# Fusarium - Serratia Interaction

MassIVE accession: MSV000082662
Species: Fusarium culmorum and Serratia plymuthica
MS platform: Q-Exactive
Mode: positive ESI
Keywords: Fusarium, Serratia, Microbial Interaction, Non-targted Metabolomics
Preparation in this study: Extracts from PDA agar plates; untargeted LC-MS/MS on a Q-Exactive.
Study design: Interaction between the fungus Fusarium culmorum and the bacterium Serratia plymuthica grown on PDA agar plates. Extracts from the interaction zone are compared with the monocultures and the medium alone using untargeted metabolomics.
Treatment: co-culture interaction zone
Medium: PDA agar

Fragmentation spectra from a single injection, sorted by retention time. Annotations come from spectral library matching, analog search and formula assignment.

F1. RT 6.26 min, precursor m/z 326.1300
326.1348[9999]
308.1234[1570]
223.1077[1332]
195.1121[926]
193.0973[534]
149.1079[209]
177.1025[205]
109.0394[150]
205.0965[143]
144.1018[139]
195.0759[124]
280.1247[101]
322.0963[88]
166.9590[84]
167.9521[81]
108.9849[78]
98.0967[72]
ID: Not annotated.

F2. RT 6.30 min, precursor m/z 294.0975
220.0971[9999] "C12H14NO3+ loss of C2H2O3"
248.0918[9145] "C13H14NO4+ loss of CH2O2"
202.0863[2534] "C12H12NO2+ loss of C2H4O4"
160.0760[2401] "C10H10NO+"
105.0700[2351] "C8H9+"
230.0813[2048] "C13H12NO3+ loss of CH2O2 + H2O"
174.0914[1857] "C11H12NO+"
192.1022[1749] "C11H14NO2+"
132.0807[1428] "C9H10N+"
146.0962[1167] "C10H12N+"
164.1075[986] "C10H14NO+"
184.0760[965] "C12H10NO+"
120.0810[734] "C8H10N+"
144.0808[711] "C10H10N+"
156.0813[632] "C11H10N+"
117.0698[619] "C9H9+"
162.0917[601] "C10H12NO+"
91.0545[534] "C7H7+"
100.0396[206]
146.0599[172]
102.0550[149]
129.0703[147]
276.0851[141]
119.0728[129]
156.0693[122]
151.0432[111]
82.0963[106]
ID: Ion formula C14H16NO6+; adduct and structure open. Class: Carboxylic acids and derivatives. (p = 1.00)

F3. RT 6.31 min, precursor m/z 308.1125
248.0918[9999] "C13H14NO4+ loss of C2H4O2"
220.0972[9882] "C12H14NO3+ loss of C3H4O3"
202.0863[8930] "C12H12NO2+"
230.0816[8193] "C13H12NO3+ loss of C2H6O3"
174.0915[4973] "C11H12NO+"
156.0810[4943] "C11H10N+"
234.1126[3974] "C13H16NO3+ loss of C2H2O3"
184.0759[2411] "C12H10NO+"
188.1071[2278] "C12H14NO+"
160.0759[2215] "C10H10NO+"
262.1074[2145] "C14H16NO4+ loss of CH2O2"
105.0700[1723] "C8H9+"
91.0543[1567] "C7H7+"
144.0808[1528] "C10H10N+"
130.0500[1388] "C5H8NO3+"
132.0808[1384] "C9H10N+"
135.0805[1338] "C9H11O+"
192.1020[1172] "C11H14NO2+"
176.1069[1046] "C11H14NO+"
129.0700[1042] "C10H9+"
120.0809[1008] "C8H10N+"
244.0969[1004] "C14H14NO3+ loss of CH2O2 + H2O"
164.1074[883] "C10H14NO+"
117.0698[865] "C9H9+"
100.0393[667] "C4H6NO2+"
146.0967[659] "C10H12N+"
130.0649[621] "C9H8N+"
230.1019[604]
ID: Ion formula C15H18NO6+; adduct and structure open. Class: Carboxylic acids and derivatives. (p = 1.00)

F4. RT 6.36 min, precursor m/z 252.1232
136.0758[9999] "C8H10NO+ tyrosine immonium"
182.0813[5776] "C9H12NO3+ (*NC(Cc1ccc(O)cc1)C(=O)O)"
165.0548[5063] "C9H9O3+ (*C(Cc1ccc(O)cc1)C(=O)O)"
124.0393[1322]
144.0812[1173]
123.0442[853] "C7H7O2+"
206.1176[821] "C12H16NO2+ loss of CH2O2"
211.1442[792]
252.1218[660] "C13H18NO4+ precursor"
147.0441[618] "C9H7O2+"
104.1069[278]
86.0965[266]
119.0492[252] "C8H7O+"
97.0649[182]
91.0547[165] "C7H7+ benzyl/tropylium"
ID: [M+H]+ of Tyr-C4:0 (C13H17NO4); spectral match. CCCC(=O)NC(Cc1ccc(O)cc1)C(=O)O

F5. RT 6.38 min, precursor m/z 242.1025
196.0972[9999] "C10H14NO3+ loss of CH2O2"
242.1022[8417] "C11H16NO5+ precursor"
184.0970[3215] "C9H14NO3+ loss of C2H2O2"
128.0341[2868] "C5H6NO3+"
138.0912[2751] "C8H12NO+"
224.0922[2324] "C11H14NO4+ loss of H2O"
196.1156[1269]
159.9693[932]
150.0914[390]
177.9801[387]
148.0761[341]
178.0861[334]
182.0816[272]
141.9584[220]
140.0341[213]
131.9749[208]
228.9333[193]
142.1314[189]
189.1361[181]
79.9478[142]
ID: Ion C11H16NO5+, likely [M+H]+ of C11H15NO5; structure open. Class: Carboxylic acids and derivatives. (p = 0.94)

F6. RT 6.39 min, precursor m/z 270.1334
270.1336[9999] "C13H20NO5+ precursor"
124.0394[7431] "C6H6NO2+"
252.1243[2130] "C13H18NO4+ loss of H2O"
97.0650[418] "C6H9O+"
112.0392[392] "C5H6NO2+"
190.0506[329] "C10H8NO3+ loss of C3H12O2"
170.9390[248]
140.0336[234]
158.8692[231]
196.0611[227]
94.1294[208]
226.0921[205]
129.1016[200]
75.9945[184]
ID: Ion C13H20NO5+, likely [M+H]+ of C13H19NO5; structure open. (p = 0.82).
Chance of each structure for C13H19NO5 [M+H]+: COC(O)(CC(C)C)C1Oc2cc(C)[nH]c(=O)c2O1 (0.12) | none of these (0.88)

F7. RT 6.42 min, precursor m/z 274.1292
156.1385[9999] "C9H18NO+"
214.1078[6479] "C10H16NO4+ loss of C2H4O2"
210.1125[5585] "C11H16NO3+ loss of CH2O2 + H2O"
186.1124[5004] "C9H16NO3+ loss of C3H4O3"
274.1282[3191] "C12H20NO6+ precursor"
86.0967[2756] "C5H12N+"
228.1229[2727] "C11H18NO4+ loss of CH2O2"
140.1069[2673] "C8H14NO+"
154.0500[2483] "C7H8NO3+"
200.1277[2355] "C10H18NO3+ loss of C2H2O3"
232.9282[2256]
196.0970[2237] "C10H14NO3+ loss of C2H6O3"
202.1439[2127] "C10H20NO3+ loss of C2O3"
112.1123[1902] "C7H14N+"
250.9384[1677]
125.0468[756]
143.0343[729] "C6H7O4+"
158.0452[633] "C6H8NO4+"
88.0759[604] "C4H10NO+"
172.1333[590] "C9H18NO2+"
146.0450[568] "C5H8NO4+"
130.0496[559] "C5H8NO3+"
158.1175[547] "C8H16NO2+"
168.1021[507] "C9H14NO2+"
101.0597[500] "C5H9O2+"
256.1186[478] "C12H18NO5+ loss of H2O"
228.1035[477]
142.0505[464] "C6H8NO3+"
ID: Ion formula C12H20NO6+; adduct and structure open. Class: Carboxylic acids and derivatives. (p = 1.00)

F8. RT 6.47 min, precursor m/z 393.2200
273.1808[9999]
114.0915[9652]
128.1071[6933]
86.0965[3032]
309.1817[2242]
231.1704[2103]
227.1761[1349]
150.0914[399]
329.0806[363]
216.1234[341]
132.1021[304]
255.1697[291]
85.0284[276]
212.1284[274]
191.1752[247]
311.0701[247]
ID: No annotation.
